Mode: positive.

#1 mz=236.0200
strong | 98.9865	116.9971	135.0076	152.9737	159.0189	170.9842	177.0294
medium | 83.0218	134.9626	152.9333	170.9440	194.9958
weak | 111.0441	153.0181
No annotation. Eluted at 6.0 min.

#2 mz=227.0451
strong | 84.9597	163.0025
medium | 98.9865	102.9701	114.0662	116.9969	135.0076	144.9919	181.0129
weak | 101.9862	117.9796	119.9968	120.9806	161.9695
No confident match or formula. Eluted at 6.1 min.

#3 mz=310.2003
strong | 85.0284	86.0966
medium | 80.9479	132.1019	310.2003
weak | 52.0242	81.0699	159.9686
Peaks explained: 132.1019 C6H14NO2+, 86.0966 C5H12N+, 85.0284 C4H5O2+, 81.0699 C6H9+. The ion is C17H28NO4+. Likely class: Fatty Acyls. Confidence 0.98. Eluted at 6.2 min.

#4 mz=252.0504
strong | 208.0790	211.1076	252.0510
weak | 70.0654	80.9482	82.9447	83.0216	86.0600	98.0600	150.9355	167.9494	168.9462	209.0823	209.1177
No annotation. Eluted at 6.3 min.

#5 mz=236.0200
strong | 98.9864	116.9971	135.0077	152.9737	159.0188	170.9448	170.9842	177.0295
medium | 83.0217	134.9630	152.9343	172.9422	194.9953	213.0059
Unassigned. Eluted at 6.6 min.

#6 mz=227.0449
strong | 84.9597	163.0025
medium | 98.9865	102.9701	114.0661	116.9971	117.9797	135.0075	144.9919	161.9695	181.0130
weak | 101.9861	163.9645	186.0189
Unknown. Eluted at 6.6 min.

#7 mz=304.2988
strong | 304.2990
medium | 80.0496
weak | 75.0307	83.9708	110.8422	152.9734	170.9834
The ion is C21H38N+. Likely class: Pyridines and derivatives. Confidence 1.00. Eluted at 6.8 min.

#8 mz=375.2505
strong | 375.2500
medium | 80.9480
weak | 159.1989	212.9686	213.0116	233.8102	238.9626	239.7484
Not annotated. Eluted at 6.8 min.

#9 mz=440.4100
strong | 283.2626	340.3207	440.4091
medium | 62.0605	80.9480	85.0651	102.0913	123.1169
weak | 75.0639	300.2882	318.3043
Main product ions: 340.3207 C21H42NO2+, 283.2626 C18H35O2+, 102.0913 C5H12NO+, 62.0605 C2H8NO+. C27H54NO3+; most likely C27H53NO3 as [M+H]+. No structure assigned. Likely class: Fatty Acyls. Confidence 0.97. Eluted at 6.8 min.
Chance of each structure for C27H53NO3 [M+H]+: CCCCCCCCCCCCCCCC(=O)OCCN1C(C)(C)CC(O)CC1(C)C (in silico) 20% | none of these 80%

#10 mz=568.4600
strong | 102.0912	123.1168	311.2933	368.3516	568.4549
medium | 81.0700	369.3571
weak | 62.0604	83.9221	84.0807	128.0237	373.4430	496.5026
Assigned ions: 368.3516 C23H46NO2+, 311.2933 C20H39O2+. C33H62NO6+; most likely C33H61NO6 as [M+H]+. No structure assigned. Likely class: Fatty Acyls. Confidence 0.96. Eluted at 7.5 min.
Chance of each structure for C33H61NO6 [M+H]+: CCCCCCCCCCCCCCCCCC(=O)OCCN1C(C)(C)CC(OC(=O)CCC(=O)O)CC1(C)C (in silico) 22% | none of these 78%

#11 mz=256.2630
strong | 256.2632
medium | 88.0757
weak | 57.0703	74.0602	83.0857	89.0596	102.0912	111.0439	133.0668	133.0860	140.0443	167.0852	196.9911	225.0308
Peaks explained: 102.0912 C5H12NO+, 88.0757 C4H10NO+, 83.0857 C6H11+, 57.0703 C4H9+. C16H34NO+; most likely C16H33NO as [M+H]+. No structure assigned. Confidence 0.92. Eluted at 7.5 min.
Chance of each structure for C16H33NO [M+H]+: Palmitamide, CCCCCCCCCCCCCCCC(N)=O 39% | none of these 61%

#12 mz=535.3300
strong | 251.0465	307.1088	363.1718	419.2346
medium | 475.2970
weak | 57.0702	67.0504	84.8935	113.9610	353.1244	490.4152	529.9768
No confident match or formula. Eluted at 7.7 min.

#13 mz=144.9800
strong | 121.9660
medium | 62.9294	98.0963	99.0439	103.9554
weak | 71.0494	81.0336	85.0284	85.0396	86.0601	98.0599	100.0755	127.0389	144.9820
Unassigned. Eluted at 8.0 min.

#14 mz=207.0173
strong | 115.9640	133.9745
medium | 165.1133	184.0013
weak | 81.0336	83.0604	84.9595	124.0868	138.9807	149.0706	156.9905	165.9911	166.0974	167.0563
No annotation. Eluted at 8.5 min.

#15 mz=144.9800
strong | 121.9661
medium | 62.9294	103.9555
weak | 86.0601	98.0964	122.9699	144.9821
Unknown. Eluted at 9.0 min.

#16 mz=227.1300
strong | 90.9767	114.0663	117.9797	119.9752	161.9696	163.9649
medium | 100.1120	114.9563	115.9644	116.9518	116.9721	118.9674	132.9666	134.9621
Unknown. Eluted at 9.4 min.

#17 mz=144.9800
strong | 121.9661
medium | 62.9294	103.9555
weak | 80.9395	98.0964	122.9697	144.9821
No confident match or formula. Eluted at 9.5 min.

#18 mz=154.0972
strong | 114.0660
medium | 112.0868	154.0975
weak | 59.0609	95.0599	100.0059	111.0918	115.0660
Assigned ions: 114.0660 C4H8N3O+, 112.0868 C5H10N3+, 111.0918 C6H11N2+, 59.0609 C2H7N2+. C7H12N3O+; most likely C7H11N3O as [M+H]+. No structure assigned. Confidence 0.94. Eluted at 9.9 min.

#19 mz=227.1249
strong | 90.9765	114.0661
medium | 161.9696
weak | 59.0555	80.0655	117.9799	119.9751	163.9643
No confident match or formula. Eluted at 11.4 min.

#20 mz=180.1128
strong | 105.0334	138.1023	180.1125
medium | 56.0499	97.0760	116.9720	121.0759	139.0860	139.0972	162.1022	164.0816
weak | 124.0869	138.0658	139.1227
Assigned ions: 138.1023 C7H12N3+, 105.0334 C7H5O+. The ion is C9H14N3O+. Confidence 0.93. Eluted at 11.7 min.

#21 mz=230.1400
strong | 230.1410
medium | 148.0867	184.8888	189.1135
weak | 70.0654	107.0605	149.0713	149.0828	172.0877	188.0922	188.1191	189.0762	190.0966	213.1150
Peaks explained: 189.1135 C10H13N4+, 188.0922 C9H10N5+, 172.0877 C10H10N3+, 149.0828 C7H9N4+, 148.0867 C8H10N3+, 70.0654 C4H8N+. The ion is C12H16N5+. Confidence 0.94. Eluted at 11.8 min.

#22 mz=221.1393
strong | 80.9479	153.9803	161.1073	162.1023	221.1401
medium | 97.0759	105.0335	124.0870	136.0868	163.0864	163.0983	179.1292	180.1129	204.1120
The ion is C11H17N4O+. Another ion of the same compound would help confirm this. Confidence 0.96. Eluted at 11.8 min.

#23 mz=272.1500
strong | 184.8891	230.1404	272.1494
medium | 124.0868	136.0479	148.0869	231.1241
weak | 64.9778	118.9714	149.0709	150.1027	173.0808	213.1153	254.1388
The ion is C14H18N5O+. Another ion of the same compound would help confirm this. Confidence 0.94. Eluted at 11.8 min.

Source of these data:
Organism: Homo sapiens
Acquired on: Q Exactive
Preparation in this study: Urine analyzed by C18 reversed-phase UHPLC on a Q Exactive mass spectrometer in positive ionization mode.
Material: urine
Method: C18 RP-UHPLC positive mode, Q Exactive
Clinical group: healthy
Title: SEED Grants - - Urine
Tags: GNPS, Urine, SEED Grants, Metabolomics
Repository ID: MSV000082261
